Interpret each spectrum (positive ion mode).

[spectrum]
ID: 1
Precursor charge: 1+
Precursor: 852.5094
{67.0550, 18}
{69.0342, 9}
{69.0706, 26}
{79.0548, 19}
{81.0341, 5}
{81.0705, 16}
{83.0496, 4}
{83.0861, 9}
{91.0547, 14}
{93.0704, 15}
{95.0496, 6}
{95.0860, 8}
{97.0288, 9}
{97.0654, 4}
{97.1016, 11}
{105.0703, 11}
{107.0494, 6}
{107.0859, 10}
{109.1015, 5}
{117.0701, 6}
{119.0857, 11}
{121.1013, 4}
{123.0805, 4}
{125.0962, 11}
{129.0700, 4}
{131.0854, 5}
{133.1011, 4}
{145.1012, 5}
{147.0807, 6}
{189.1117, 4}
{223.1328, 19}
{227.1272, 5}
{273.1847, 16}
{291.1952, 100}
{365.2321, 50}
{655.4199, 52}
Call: C45H74NO14+; most likely C45H70O14 as [M+NH4]+. No structure assigned. Collision energy 27.5.
Peak formulas, by exact mass: m/z 67.0550 C5H7+; m/z 69.0342 C4H5O+; m/z 69.0706 C5H9+; m/z 79.0548 C6H7+; m/z 81.0341 C5H5O+; m/z 81.0705 C6H9+; m/z 83.0861 C6H11+; m/z 91.0547 C7H7+; m/z 93.0704 C7H9+; m/z 95.0496 C6H7O+; m/z 95.0860 C7H11+; m/z 97.0288 C5H5O2+; m/z 97.1016 C7H13+; m/z 105.0703 C8H9+; m/z 107.0494 C7H7O+; m/z 107.0859 C8H11+; m/z 109.1015 C8H13+; m/z 117.0701 C9H9+; m/z 119.0857 C9H11+; m/z 121.1013 C9H13+; m/z 125.0962 C8H13O+; m/z 131.0854 C10H11+; m/z 133.1011 C10H13+; m/z 145.1012 C11H13+; m/z 147.0807 C10H11O+; m/z 189.1117 C9H17O4+; m/z 223.1328 C13H19O3+; m/z 227.1272 C12H19O4+; m/z 273.1847 C18H25O2+; m/z 291.1952 C18H27O3+; m/z 365.2321 C21H33O5+; m/z 655.4199 C39H59O8+ (loss of C6H15NO6)

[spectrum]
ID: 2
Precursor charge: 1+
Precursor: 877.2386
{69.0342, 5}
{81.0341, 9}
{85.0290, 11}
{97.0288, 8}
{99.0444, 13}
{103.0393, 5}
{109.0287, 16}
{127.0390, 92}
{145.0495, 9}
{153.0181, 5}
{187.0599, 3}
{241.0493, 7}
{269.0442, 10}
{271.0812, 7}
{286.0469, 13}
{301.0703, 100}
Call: Composition C40H45O22+; not identified further. Collision energy 27.5.
Peak formulas, by exact mass: m/z 69.0342 C4H5O+; m/z 81.0341 C5H5O+; m/z 85.0290 C4H5O2+; m/z 97.0288 C5H5O2+; m/z 99.0444 C5H7O2+; m/z 103.0393 C4H7O3+; m/z 109.0287 C6H5O2+; m/z 127.0390 C6H7O3+; m/z 145.0495 C6H9O4+; m/z 153.0181 C7H5O4+; m/z 241.0493 C14H9O4+; m/z 269.0442 C15H9O5+; m/z 271.0812 C12H15O7+; m/z 286.0469 C15H10O6+•; m/z 301.0703 C16H13O6+

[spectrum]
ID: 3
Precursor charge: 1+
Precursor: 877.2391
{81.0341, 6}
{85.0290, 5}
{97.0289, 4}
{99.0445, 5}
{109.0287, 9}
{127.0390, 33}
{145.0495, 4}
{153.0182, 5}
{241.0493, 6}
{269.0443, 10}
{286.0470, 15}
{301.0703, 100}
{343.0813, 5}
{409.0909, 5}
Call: Composition C40H45O22+; not identified further. Collision energy 27.5.
Peak formulas, by exact mass: m/z 81.0341 C5H5O+; m/z 85.0290 C4H5O2+; m/z 97.0289 C5H5O2+; m/z 99.0445 C5H7O2+; m/z 109.0287 C6H5O2+; m/z 127.0390 C6H7O3+; m/z 153.0182 C7H5O4+; m/z 241.0493 C14H9O4+; m/z 269.0443 C15H9O5+; m/z 286.0470 C15H10O6+•; m/z 301.0703 C16H13O6+; m/z 343.0813 C18H15O7+; m/z 409.0909 C22H17O8+

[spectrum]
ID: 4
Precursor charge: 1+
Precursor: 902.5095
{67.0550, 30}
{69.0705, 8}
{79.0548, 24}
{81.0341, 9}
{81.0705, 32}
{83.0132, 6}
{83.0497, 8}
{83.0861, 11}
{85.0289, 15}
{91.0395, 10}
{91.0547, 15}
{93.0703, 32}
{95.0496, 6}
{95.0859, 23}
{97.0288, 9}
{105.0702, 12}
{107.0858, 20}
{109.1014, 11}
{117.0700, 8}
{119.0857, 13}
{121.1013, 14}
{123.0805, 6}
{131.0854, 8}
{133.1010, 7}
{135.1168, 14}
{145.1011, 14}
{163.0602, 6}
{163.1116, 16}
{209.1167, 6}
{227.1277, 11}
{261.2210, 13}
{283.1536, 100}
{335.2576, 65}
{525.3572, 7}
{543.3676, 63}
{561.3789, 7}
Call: C45H76NO17+; most likely C45H72O17 as [M+NH4]+. No structure assigned. Collision energy 27.5.
Peak formulas, by exact mass: m/z 67.0550 C5H7+; m/z 69.0705 C5H9+; m/z 79.0548 C6H7+; m/z 81.0341 C5H5O+; m/z 81.0705 C6H9+; m/z 83.0132 C4H3O2+; m/z 83.0497 C5H7O+; m/z 83.0861 C6H11+; m/z 85.0289 C4H5O2+; m/z 91.0395 C3H7O3+; m/z 91.0547 C7H7+; m/z 93.0703 C7H9+; m/z 95.0496 C6H7O+; m/z 95.0859 C7H11+; m/z 97.0288 C5H5O2+; m/z 105.0702 C8H9+; m/z 107.0858 C8H11+; m/z 109.1014 C8H13+; m/z 117.0700 C9H9+; m/z 119.0857 C9H11+; m/z 121.1013 C9H13+; m/z 123.0805 C8H11O+; m/z 131.0854 C10H11+; m/z 133.1010 C10H13+; m/z 135.1168 C10H15+; m/z 145.1011 C11H13+; m/z 163.0602 C6H11O5+; m/z 163.1116 C11H15O+; m/z 209.1167 C12H17O3+; m/z 227.1277 C12H19O4+; m/z 261.2210 C18H29O+; m/z 283.1536 C15H23O5+; m/z 335.2576 C21H35O3+; m/z 525.3572 C33H49O5+; m/z 543.3676 C33H51O6+; m/z 561.3789 C33H53O7+

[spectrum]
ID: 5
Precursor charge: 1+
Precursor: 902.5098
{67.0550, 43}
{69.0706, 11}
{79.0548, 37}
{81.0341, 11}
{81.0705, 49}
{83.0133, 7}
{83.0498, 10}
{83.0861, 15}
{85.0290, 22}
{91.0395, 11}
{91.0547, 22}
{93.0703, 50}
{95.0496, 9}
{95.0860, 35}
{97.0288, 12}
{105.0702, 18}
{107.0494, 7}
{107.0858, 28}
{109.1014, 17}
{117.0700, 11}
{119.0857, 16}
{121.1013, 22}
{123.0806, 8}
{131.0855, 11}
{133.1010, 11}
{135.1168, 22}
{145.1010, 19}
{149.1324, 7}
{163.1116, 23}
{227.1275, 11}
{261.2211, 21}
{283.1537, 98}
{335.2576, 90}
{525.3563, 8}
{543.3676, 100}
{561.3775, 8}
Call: C45H76NO17+; most likely C45H72O17 as [M+NH4]+. No structure assigned. Collision energy 27.5.
Peak formulas, by exact mass: m/z 67.0550 C5H7+; m/z 69.0706 C5H9+; m/z 79.0548 C6H7+; m/z 81.0341 C5H5O+; m/z 81.0705 C6H9+; m/z 83.0133 C4H3O2+; m/z 83.0498 C5H7O+; m/z 83.0861 C6H11+; m/z 85.0290 C4H5O2+; m/z 91.0395 C3H7O3+; m/z 91.0547 C7H7+; m/z 93.0703 C7H9+; m/z 95.0496 C6H7O+; m/z 95.0860 C7H11+; m/z 97.0288 C5H5O2+; m/z 105.0702 C8H9+; m/z 107.0494 C7H7O+; m/z 107.0858 C8H11+; m/z 109.1014 C8H13+; m/z 117.0700 C9H9+; m/z 119.0857 C9H11+; m/z 121.1013 C9H13+; m/z 123.0806 C8H11O+; m/z 131.0855 C10H11+; m/z 133.1010 C10H13+; m/z 135.1168 C10H15+; m/z 145.1010 C11H13+; m/z 149.1324 C11H17+; m/z 163.1116 C11H15O+; m/z 227.1275 C12H19O4+; m/z 261.2211 C18H29O+; m/z 283.1537 C15H23O5+; m/z 335.2576 C21H35O3+; m/z 525.3563 C33H49O5+; m/z 543.3676 C33H51O6+; m/z 561.3775 C33H53O7+

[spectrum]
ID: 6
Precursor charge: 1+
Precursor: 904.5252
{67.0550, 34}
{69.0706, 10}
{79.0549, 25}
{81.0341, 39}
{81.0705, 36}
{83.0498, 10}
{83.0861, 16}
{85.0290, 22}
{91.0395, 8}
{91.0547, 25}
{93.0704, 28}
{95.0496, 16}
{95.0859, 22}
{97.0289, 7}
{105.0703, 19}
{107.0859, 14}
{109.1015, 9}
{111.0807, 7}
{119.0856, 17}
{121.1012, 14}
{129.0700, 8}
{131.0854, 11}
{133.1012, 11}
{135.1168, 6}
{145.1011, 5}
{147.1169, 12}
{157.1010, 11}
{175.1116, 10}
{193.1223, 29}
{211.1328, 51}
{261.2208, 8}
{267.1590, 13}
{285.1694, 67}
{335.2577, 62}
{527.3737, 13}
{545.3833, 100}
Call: C45H78NO17+; most likely C45H74O17 as [M+NH4]+. No structure assigned. Collision energy 27.5.
Peak formulas, by exact mass: m/z 67.0550 C5H7+; m/z 69.0706 C5H9+; m/z 79.0549 C6H7+; m/z 81.0341 C5H5O+; m/z 81.0705 C6H9+; m/z 83.0498 C5H7O+; m/z 83.0861 C6H11+; m/z 85.0290 C4H5O2+; m/z 91.0395 C3H7O3+; m/z 91.0547 C7H7+; m/z 93.0704 C7H9+; m/z 95.0496 C6H7O+; m/z 95.0859 C7H11+; m/z 97.0289 C5H5O2+; m/z 105.0703 C8H9+; m/z 107.0859 C8H11+; m/z 109.1015 C8H13+; m/z 111.0807 C7H11O+; m/z 119.0856 C9H11+; m/z 121.1012 C9H13+; m/z 129.0700 C10H9+; m/z 131.0854 C10H11+; m/z 133.1012 C10H13+; m/z 135.1168 C10H15+; m/z 145.1011 C11H13+; m/z 147.1169 C11H15+; m/z 157.1010 C12H13+; m/z 175.1116 C12H15O+; m/z 193.1223 C12H17O2+; m/z 211.1328 C12H19O3+; m/z 261.2208 C18H29O+; m/z 267.1590 C15H23O4+; m/z 285.1694 C15H25O5+; m/z 335.2577 C21H35O3+; m/z 527.3737 C33H51O5+; m/z 545.3833 C33H53O6+

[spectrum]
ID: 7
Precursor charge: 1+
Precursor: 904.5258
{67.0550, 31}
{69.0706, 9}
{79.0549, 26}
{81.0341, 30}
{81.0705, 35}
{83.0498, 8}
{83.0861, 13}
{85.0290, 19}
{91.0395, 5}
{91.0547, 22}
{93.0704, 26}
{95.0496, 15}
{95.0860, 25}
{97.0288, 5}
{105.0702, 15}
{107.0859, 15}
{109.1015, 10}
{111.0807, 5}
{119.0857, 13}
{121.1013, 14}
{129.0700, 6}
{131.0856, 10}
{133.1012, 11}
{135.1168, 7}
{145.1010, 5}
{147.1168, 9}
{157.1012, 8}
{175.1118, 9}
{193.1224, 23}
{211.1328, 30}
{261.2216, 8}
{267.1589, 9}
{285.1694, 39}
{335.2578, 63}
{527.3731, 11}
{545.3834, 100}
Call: C45H78NO17+; most likely C45H74O17 as [M+NH4]+. No structure assigned. Collision energy 27.5.
Peak formulas, by exact mass: m/z 67.0550 C5H7+; m/z 69.0706 C5H9+; m/z 79.0549 C6H7+; m/z 81.0341 C5H5O+; m/z 81.0705 C6H9+; m/z 83.0498 C5H7O+; m/z 83.0861 C6H11+; m/z 85.0290 C4H5O2+; m/z 91.0395 C3H7O3+; m/z 91.0547 C7H7+; m/z 93.0704 C7H9+; m/z 95.0496 C6H7O+; m/z 95.0860 C7H11+; m/z 97.0288 C5H5O2+; m/z 105.0702 C8H9+; m/z 107.0859 C8H11+; m/z 109.1015 C8H13+; m/z 111.0807 C7H11O+; m/z 119.0857 C9H11+; m/z 121.1013 C9H13+; m/z 129.0700 C10H9+; m/z 131.0856 C10H11+; m/z 133.1012 C10H13+; m/z 135.1168 C10H15+; m/z 145.1010 C11H13+; m/z 147.1168 C11H15+; m/z 157.1012 C12H13+; m/z 175.1118 C12H15O+; m/z 193.1224 C12H17O2+; m/z 211.1328 C12H19O3+; m/z 261.2216 C18H29O+; m/z 267.1589 C15H23O4+; m/z 285.1694 C15H25O5+; m/z 335.2578 C21H35O3+; m/z 527.3731 C33H51O5+; m/z 545.3834 C33H53O6+

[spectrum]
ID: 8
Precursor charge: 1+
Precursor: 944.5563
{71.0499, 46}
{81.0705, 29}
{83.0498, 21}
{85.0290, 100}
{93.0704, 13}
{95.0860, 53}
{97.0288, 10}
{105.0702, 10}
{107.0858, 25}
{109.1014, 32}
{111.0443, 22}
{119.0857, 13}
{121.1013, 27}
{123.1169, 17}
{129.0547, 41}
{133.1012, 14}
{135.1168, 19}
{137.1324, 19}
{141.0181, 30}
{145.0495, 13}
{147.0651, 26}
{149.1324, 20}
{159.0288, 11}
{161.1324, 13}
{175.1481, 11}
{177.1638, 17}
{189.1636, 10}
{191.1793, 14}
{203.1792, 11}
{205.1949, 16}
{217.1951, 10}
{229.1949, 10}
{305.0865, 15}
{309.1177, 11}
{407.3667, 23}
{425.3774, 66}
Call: Level 3: C48H78O17 | [M+NH4]+ | CC1OC(OC2C(OC3C(OC4CCC5(C)C(CCC6(C)C5CC=C5C7CC(C)(C)CC(O)C7(C)CCC56C)C4(C)C)OC(C(=O)O)C(O)C3O)OC(CO)C(O)C2O)C(O)C(O)C1O or isomer. Compound class: Prenol lipids. Collision energy 27.5.
Peak formulas, by exact mass: m/z 71.0499 C4H7O+; m/z 81.0705 C6H9+; m/z 83.0498 C5H7O+; m/z 85.0290 C4H5O2+; m/z 93.0704 C7H9+; m/z 95.0860 C7H11+; m/z 97.0288 C5H5O2+; m/z 105.0702 C8H9+; m/z 107.0858 C8H11+; m/z 109.1014 C8H13+; m/z 111.0443 C6H7O2+; m/z 119.0857 C9H11+; m/z 121.1013 C9H13+; m/z 123.1169 C9H15+; m/z 129.0547 C6H9O3+; m/z 133.1012 C10H13+; m/z 135.1168 C10H15+; m/z 137.1324 C10H17+; m/z 141.0181 C6H5O4+; m/z 145.0495 C6H9O4+; m/z 147.0651 C6H11O4+; m/z 149.1324 C11H17+; m/z 159.0288 C6H7O5+; m/z 161.1324 C12H17+; m/z 175.1481 C13H19+; m/z 177.1638 C13H21+; m/z 191.1793 C14H23+; m/z 203.1792 C15H23+; m/z 205.1949 C15H25+; m/z 217.1951 C16H25+; m/z 305.0865 C12H17O9+; m/z 309.1177 C12H21O9+; m/z 407.3667 C30H47+; m/z 425.3774 C30H49O+

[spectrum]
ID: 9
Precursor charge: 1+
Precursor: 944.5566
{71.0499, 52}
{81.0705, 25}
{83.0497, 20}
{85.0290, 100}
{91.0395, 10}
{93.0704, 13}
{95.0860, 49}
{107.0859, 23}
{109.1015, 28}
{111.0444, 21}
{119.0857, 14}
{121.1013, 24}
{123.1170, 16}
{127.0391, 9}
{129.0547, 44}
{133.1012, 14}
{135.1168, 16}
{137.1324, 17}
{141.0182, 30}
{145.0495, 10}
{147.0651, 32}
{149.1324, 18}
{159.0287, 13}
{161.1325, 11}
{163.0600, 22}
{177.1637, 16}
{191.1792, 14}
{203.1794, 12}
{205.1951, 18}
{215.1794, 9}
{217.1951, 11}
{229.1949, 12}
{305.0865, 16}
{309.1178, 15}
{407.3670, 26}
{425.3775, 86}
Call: [M+NH4]+ of C48H78O17; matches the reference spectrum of CC1OC(OC2C(OC3C(OC4CCC5(C)C(CCC6(C)C5CC=C5C7CC(C)(C)CC(O)C7(C)CCC56C)C4(C)C)OC(C(=O)O)C(O)C3O)OC(CO)C(O)C2O)C(O)C(O)C1O. A positional isomer or stereoisomer could give the same spectrum. Class: Lipids and lipid-like molecules / Prenol lipids. Collision energy 27.5.
Peak formulas, by exact mass: m/z 71.0499 C4H7O+; m/z 81.0705 C6H9+; m/z 83.0497 C5H7O+; m/z 85.0290 C4H5O2+; m/z 93.0704 C7H9+; m/z 95.0860 C7H11+; m/z 107.0859 C8H11+; m/z 109.1015 C8H13+; m/z 111.0444 C6H7O2+; m/z 119.0857 C9H11+; m/z 121.1013 C9H13+; m/z 123.1170 C9H15+; m/z 129.0547 C6H9O3+; m/z 133.1012 C10H13+; m/z 135.1168 C10H15+; m/z 137.1324 C10H17+; m/z 141.0182 C6H5O4+; m/z 145.0495 C6H9O4+; m/z 147.0651 C6H11O4+; m/z 149.1324 C11H17+; m/z 159.0287 C6H7O5+; m/z 161.1325 C12H17+; m/z 163.0600 C6H11O5+; m/z 177.1637 C13H21+; m/z 191.1792 C14H23+; m/z 203.1794 C15H23+; m/z 205.1951 C15H25+; m/z 217.1951 C16H25+; m/z 305.0865 C12H17O9+; m/z 309.1178 C12H21O9+; m/z 407.3670 C30H47+; m/z 425.3775 C30H49O+

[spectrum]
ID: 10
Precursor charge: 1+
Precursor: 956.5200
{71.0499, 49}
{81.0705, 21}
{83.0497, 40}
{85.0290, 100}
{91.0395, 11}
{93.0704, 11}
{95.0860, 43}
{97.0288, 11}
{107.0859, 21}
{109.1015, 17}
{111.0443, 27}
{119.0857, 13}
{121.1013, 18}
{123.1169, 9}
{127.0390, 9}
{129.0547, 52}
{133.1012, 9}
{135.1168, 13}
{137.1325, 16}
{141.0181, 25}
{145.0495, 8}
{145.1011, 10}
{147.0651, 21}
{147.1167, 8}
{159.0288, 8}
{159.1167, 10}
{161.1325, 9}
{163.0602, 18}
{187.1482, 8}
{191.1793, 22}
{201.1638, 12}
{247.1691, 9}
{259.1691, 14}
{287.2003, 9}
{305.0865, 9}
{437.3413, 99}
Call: C48H78NO18+; most likely C48H74O18 as [M+NH4]+. No structure assigned. Collision energy 27.5.
Peak formulas, by exact mass: m/z 71.0499 C4H7O+; m/z 81.0705 C6H9+; m/z 83.0497 C5H7O+; m/z 85.0290 C4H5O2+; m/z 91.0395 C3H7O3+; m/z 93.0704 C7H9+; m/z 95.0860 C7H11+; m/z 97.0288 C5H5O2+; m/z 107.0859 C8H11+; m/z 109.1015 C8H13+; m/z 111.0443 C6H7O2+; m/z 119.0857 C9H11+; m/z 121.1013 C9H13+; m/z 123.1169 C9H15+; m/z 127.0390 C6H7O3+; m/z 129.0547 C6H9O3+; m/z 133.1012 C10H13+; m/z 135.1168 C10H15+; m/z 137.1325 C10H17+; m/z 141.0181 C6H5O4+; m/z 145.0495 C6H9O4+; m/z 145.1011 C11H13+; m/z 147.0651 C6H11O4+; m/z 147.1167 C11H15+; m/z 159.0288 C6H7O5+; m/z 159.1167 C12H15+; m/z 161.1325 C12H17+; m/z 163.0602 C6H11O5+; m/z 187.1482 C14H19+; m/z 191.1793 C14H23+; m/z 201.1638 C15H21+; m/z 247.1691 C16H23O2+; m/z 259.1691 C17H23O2+; m/z 287.2003 C19H27O2+; m/z 305.0865 C12H17O9+; m/z 437.3413 C30H45O2+

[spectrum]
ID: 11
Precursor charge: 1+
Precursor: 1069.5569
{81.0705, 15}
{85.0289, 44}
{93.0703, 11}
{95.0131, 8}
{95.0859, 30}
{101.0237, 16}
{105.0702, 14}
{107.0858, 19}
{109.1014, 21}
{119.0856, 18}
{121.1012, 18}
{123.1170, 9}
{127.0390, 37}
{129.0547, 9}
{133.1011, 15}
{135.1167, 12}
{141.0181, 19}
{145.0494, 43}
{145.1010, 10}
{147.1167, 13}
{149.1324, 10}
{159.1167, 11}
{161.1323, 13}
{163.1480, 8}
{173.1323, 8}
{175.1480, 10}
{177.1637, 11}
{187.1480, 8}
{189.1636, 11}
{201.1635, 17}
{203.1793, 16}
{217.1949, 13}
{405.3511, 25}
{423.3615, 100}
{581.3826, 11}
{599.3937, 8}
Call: [M+H]+ of C54H84O21: Soyasaponin bg, CC1=C(O)C(=O)CC(OC2CC(C)(C)CC3C4=CCC5C6(C)CCC(OC7OC(C(=O)O)C(O)C(O)C7OC7OC(CO)C(O)C(O)C7OC7OC(C)C(O)C(O)C7O)C(C)(CO)C6CCC5(C)C4(C)CCC23C)O1, or an isomer much like it. Collision energy 27.5.
Ranked candidates: Soyasaponin bg, CC1=C(O)C(=O)CC(OC2CC(C)(C)CC3C4=CCC5C6(C)CCC(OC7OC(C(=O)O)C(O)C(O)C7OC7OC(CO)C(O)C(O)C7OC7OC(C)C(O)C(O)C7O)C(C)(CO)C6CCC5(C)C4(C)CCC23C)O1 as [M+H]+: 0.22; Primulic acid, CC1OC(OC2C(OC3CCC4(C)C(CCC5(C)C4CC=C4C6CC(C)(C)CCC6(CO)C(O)CC45C)C3(C)C)OC(C(=O)O)C(OC3OC(COC4OC(CO)C(O)C(O)C4O)C(O)C(O)C3O)C2O)C(O)C(O)C1O as [M+H-2H2O]+: 0.03; other: 0.75
Peak formulas, by exact mass: m/z 81.0705 C6H9+; m/z 85.0289 C4H5O2+; m/z 93.0703 C7H9+; m/z 95.0131 C5H3O2+; m/z 95.0859 C7H11+; m/z 101.0237 C4H5O3+; m/z 105.0702 C8H9+; m/z 107.0858 C8H11+; m/z 109.1014 C8H13+; m/z 119.0856 C9H11+; m/z 121.1012 C9H13+; m/z 123.1170 C9H15+; m/z 127.0390 C6H7O3+; m/z 129.0547 C6H9O3+; m/z 133.1011 C10H13+; m/z 135.1167 C10H15+; m/z 141.0181 C6H5O4+; m/z 145.0494 C6H9O4+; m/z 145.1010 C11H13+; m/z 147.1167 C11H15+; m/z 149.1324 C11H17+; m/z 159.1167 C12H15+; m/z 161.1323 C12H17+; m/z 163.1480 C12H19+; m/z 173.1323 C13H17+; m/z 175.1480 C13H19+; m/z 177.1637 C13H21+; m/z 187.1480 C14H19+; m/z 189.1636 C14H21+; m/z 201.1635 C15H21+; m/z 203.1793 C15H23+; m/z 217.1949 C16H25+; m/z 405.3511 C30H45+; m/z 423.3615 C30H47O+; m/z 599.3937 C36H55O7+

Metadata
Organism listed for the study: Ormosia hosiei
MS platform: Q Exactive
Data set: Reference metabolome of Ormosia hosiei, several tissues, redundant spectra removed
